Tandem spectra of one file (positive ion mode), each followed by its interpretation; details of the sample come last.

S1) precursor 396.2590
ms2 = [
    (57.0343,167,"C3H5O+"),
    (59.0501,98,"C3H7O+"),
    (59.0612,73),
    (69.0707,75,"C5H9+"),
    (75.0448,93,"C3H7O2+"),
    (97.0653,147,"C6H9O+"),
    (100.1125,105),
    (113.0602,65,"C6H9O2+"),
    (115.0756,1000,"C6H11O2+"),
    (116.0792,48)
]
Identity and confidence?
Ion C18H38NO8+, likely [M+NH4]+ of C18H34O8; structure open. It comes off at 5.4 min.

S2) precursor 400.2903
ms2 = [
    (55.0550,49,"C4H7+"),
    (57.0344,963,"C3H5O+"),
    (59.0500,1000,"C3H7O+"),
    (69.0706,52,"C5H9+"),
    (73.0291,461,"C3H5O2+"),
    (73.0655,95,"C4H9O+"),
    (75.0447,739,"C3H7O2+"),
    (87.0445,60,"C4H7O2+"),
    (89.0602,526,"C4H9O2+"),
    (91.0395,70,"C3H7O3+"),
    (97.0652,115,"C6H9O+"),
    (99.0808,166,"C6H11O+"),
    (100.1126,51),
    (113.0601,110,"C6H9O2+"),
    (115.0756,438,"C6H11O2+"),
    (117.0912,145,"C6H13O2+"),
    (133.0860,529,"C6H13O3+"),
    (173.1169,105,"C9H17O3+"),
    (191.1280,59,"C9H19O4+")
]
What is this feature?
Ion C18H42NO8+, likely [M+NH4]+ of C18H38O8; structure open. Likely class: Organooxygen compounds. It comes off at 5.2 min.

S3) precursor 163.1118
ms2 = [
    (55.0186,37,"C3H3O+"),
    (55.0551,70,"C4H7+"),
    (57.0708,114,"C4H9+"),
    (67.0549,39,"C5H7+ (loss of C6H8O)"),
    (79.0549,70,"C6H7+ (loss of C5H8O)"),
    (81.0705,121,"C6H9+ (loss of C5H6O)"),
    (83.0860,32,"C6H11+ (loss of C5H4O)"),
    (84.9600,34),
    (89.0603,108),
    (93.0703,234,"C7H9+ (loss of C4H6O)"),
    (95.0494,27,"C6H7O+ (loss of C5H8)"),
    (100.0247,111),
    (105.0701,85,"C8H9+ (loss of C3H6O)"),
    (107.0859,112,"C8H11+ (loss of C3H4O)"),
    (109.0651,66,"C7H9O+ (loss of C4H6)"),
    (117.0700,60,"C9H9+ (loss of C2H6O)"),
    (118.0352,89),
    (119.0856,150,"C9H11+ (loss of C2H4O)"),
    (121.0647,43,"C8H9O+ (loss of C3H6)"),
    (121.1013,423,"C9H13+ (loss of C2H2O)"),
    (122.1046,30),
    (127.0753,106),
    (130.0779,39),
    (135.0804,64,"C9H11O+ (loss of C2H4)"),
    (135.1163,49,"C10H15+ (loss of CO)"),
    (145.1011,586,"C11H13+ (loss of H2O)"),
    (146.1047,61),
    (163.1116,1000,"C11H15O+ (precursor)")
]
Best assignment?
The ion is C11H15O+. It comes off at 5.2 min.

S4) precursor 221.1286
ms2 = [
    (57.0708,126,"C4H9+"),
    (58.0660,184,"C3H8N+"),
    (87.0446,63,"C4H7O2+"),
    (90.9773,141),
    (96.0448,544,"C5H6NO+"),
    (98.0607,136,"C5H8NO+"),
    (119.0494,140,"C8H7O+"),
    (119.0855,54,"C9H11+"),
    (124.0759,188,"C7H10NO+ (loss of C5H7NO)"),
    (125.0838,182),
    (126.0917,140,"C7H12NO+ (loss of C5H5NO)"),
    (128.0708,54,"C6H10NO2+ (loss of C6H7N)"),
    (133.1013,51,"C10H13+ (loss of C2H4N2O2)"),
    (148.0757,228,"C9H10NO+ (loss of C3H7NO)"),
    (161.0965,223,"C11H13O+ (loss of CH4N2O)"),
    (161.1321,61),
    (163.0757,69,"C10H11O2+ (loss of C2H6N2)"),
    (174.9852,52),
    (175.1120,53),
    (176.1075,72,"C11H14NO+ (loss of CH3NO)"),
    (178.1229,82,"C11H16NO+ (loss of HNCO)"),
    (179.1068,65,"C11H15O2+ (loss of CH2N2)"),
    (180.1211,56),
    (193.1340,231,"C11H17N2O+ (loss of CO)"),
    (203.1184,841,"C12H15N2O+ (loss of H2O)"),
    (204.1020,327,"C12H14NO2+ (loss of NH3)"),
    (204.1214,121),
    (221.1294,1000,"C12H17N2O2+ (precursor)")
]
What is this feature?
Ion C12H17N2O2+, likely [M+H]+ of C12H16N2O2; structure open. It comes off at 5.5 min.

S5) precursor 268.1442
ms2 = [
    (225.1022,5,"C14H13N2O+ (loss of C2H5N)"),
    (253.1203,44,"C15H15N3O+•"),
    (255.1357,6),
    (268.1442,1000,"C16H18N3O+ (precursor)")
]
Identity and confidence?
The ion is C16H18N3O+. It comes off at 5.7 min.
Candidates, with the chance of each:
[7-(dimethylamino)phenoxazin-3-ylidene]-dimethylazanium, CN(C)c1ccc2nc3ccc(=[N+](C)C)cc-3oc2c1 as [M]+: 0.30
COc1ccc(-c2ccc(NC3=NCCN3)cc2)cc1 as [M+H]+: 0.03
other: 0.67

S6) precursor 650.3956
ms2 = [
    (73.0291,42,"C3H5O2+"),
    (87.0446,338,"C4H7O2+"),
    (89.0603,1000,"C4H9O2+"),
    (113.0601,163,"C6H9O2+"),
    (133.0860,379,"C6H13O3+")
]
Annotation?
Ion C28H60NO15+, likely [M+NH4]+ of C28H56O15; structure open. It comes off at 5.1 min.
Candidates, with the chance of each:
COC(=O)CCOCCOCCOCCOCCOCCOCCOCCOCCOCCOCCOCCOCCO as [M+NH4]+: 0.24
CC(=O)OCCOCCOCCOCCOCCOCCOCCOCCOCCOCCOCCOCCOCCO as [M+NH4]+: 0.09
NOCCOCCOCCOCCOCCOCCOCCOCCOCCOCCOCCOCCOCCOCCO as [M+H]+: 0.07
O=CCOCCOCCOCCOCCOCCOCCOCCOCCOCCOCCOCCOCCOCCO as [M+NH4]+ (in silico): 0.03
other: 0.57

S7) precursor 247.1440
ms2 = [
    (56.0503,75,"C3H6N+"),
    (83.0860,31,"C6H11+"),
    (110.0969,30,"C7H12N+"),
    (229.1336,424,"C14H17N2O+ (loss of H2O)"),
    (230.1374,70),
    (247.1442,1000,"C14H19N2O2+ (precursor)")
]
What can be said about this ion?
The ion is C14H19N2O2+. It comes off at 5.1 min.

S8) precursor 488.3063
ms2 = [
    (73.0291,54,"C3H5O2+"),
    (87.0447,155,"C4H7O2+"),
    (89.0602,1000,"C4H9O2+"),
    (90.0635,56),
    (99.0444,64,"C5H7O2+"),
    (100.1126,74),
    (101.0602,70,"C5H9O2+"),
    (127.0754,330,"C7H11O2+"),
    (133.0859,432,"C6H13O3+"),
    (177.1121,50,"C8H17O4+")
]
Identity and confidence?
Ion C21H46NO11+, likely [M+NH4]+ of C21H42O11; structure open. Likely class: Organooxygen compounds. It comes off at 5.0 min.
Candidates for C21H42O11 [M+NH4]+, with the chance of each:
CCOC(=O)CCOCCOCCOCCOCCOCCOCCOCCOCCO: 0.06
OCCOCCOCCOCCOCCOCCOCCOCCOCCOCC1CO1: 0.04
other: 0.90

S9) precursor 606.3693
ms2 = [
    (73.0291,43,"C3H5O2+"),
    (87.0446,340,"C4H7O2+"),
    (89.0602,1000,"C4H9O2+"),
    (113.0600,187,"C6H9O2+"),
    (131.0704,43,"C6H11O3+"),
    (133.0859,346,"C6H13O3+"),
    (177.1117,41,"C8H17O4+")
]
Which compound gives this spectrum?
Ion C26H56NO14+, likely [M+NH4]+ of C26H52O14; structure open. Likely class: Carboxylic acids and derivatives. It comes off at 4.9 min.
Candidates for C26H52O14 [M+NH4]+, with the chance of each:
CC(=O)OCCOCCOCCOCCOCCOCCOCCOCCOCCOCCOCCOCCO (in silico): 0.23
other: 0.77

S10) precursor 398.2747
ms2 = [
    (55.0552,42,"C4H7+"),
    (57.0344,796,"C3H5O+"),
    (59.0500,617,"C3H7O+"),
    (59.0613,172),
    (69.0705,123,"C5H9+"),
    (73.0291,242,"C3H5O2+"),
    (73.0654,50,"C4H9O+"),
    (75.0447,473,"C3H7O2+"),
    (89.0603,54,"C4H9O2+"),
    (97.0655,223,"C6H9O+"),
    (99.0808,57,"C6H11O+"),
    (100.1126,121),
    (113.0600,155,"C6H9O2+"),
    (115.0755,1000,"C6H11O2+"),
    (117.0914,95,"C6H13O2+"),
    (131.0704,161,"C6H11O3+"),
    (133.0862,90,"C6H13O3+")
]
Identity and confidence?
Ion C18H40NO8+, likely [M+NH4]+ of C18H36O8; structure open. Likely class: Organooxygen compounds. It comes off at 5.3 min.

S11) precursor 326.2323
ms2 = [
    (72.0815,127,"C4H10N+ from *CNC(C)C"),
    (74.0607,275,"C3H8NO+"),
    (98.0968,79,"C6H12N+"),
    (98.9846,79),
    (116.1072,1000,"C6H14NO+ from *CC(O)CNC(C)C"),
    (117.1105,64),
    (147.0800,41,"C10H11O+"),
    (326.2327,159,"C18H32NO4+ (precursor)")
]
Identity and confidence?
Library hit: Bisoprolol; C18H31NO4; [M+H]+; CC(C)NCC(O)COc1ccc(COCCOC(C)C)cc1. No standard was run, so an isomer is possible. Class: Benzenoids / Benzene and substituted derivatives. It comes off at 5.0 min.

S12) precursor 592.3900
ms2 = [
    (81.0706,63,"C6H9+"),
    (87.0447,122,"C4H7O2+"),
    (89.0603,1000,"C4H9O2+"),
    (99.0809,253,"C6H11O+"),
    (133.0860,527,"C6H13O3+"),
    (143.1070,52,"C8H15O2+"),
    (177.1117,72,"C8H17O4+")
]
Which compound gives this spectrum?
Ion C26H58NO13+, likely [M+NH4]+ of C26H54O13; structure open. Likely class: Organooxygen compounds. It comes off at 5.5 min.

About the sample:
Organism listed for the study: Water
Material: river water passive sampler extract
Method: in-house method, reversed-phase LC-HRMS
Tags: Network
Repository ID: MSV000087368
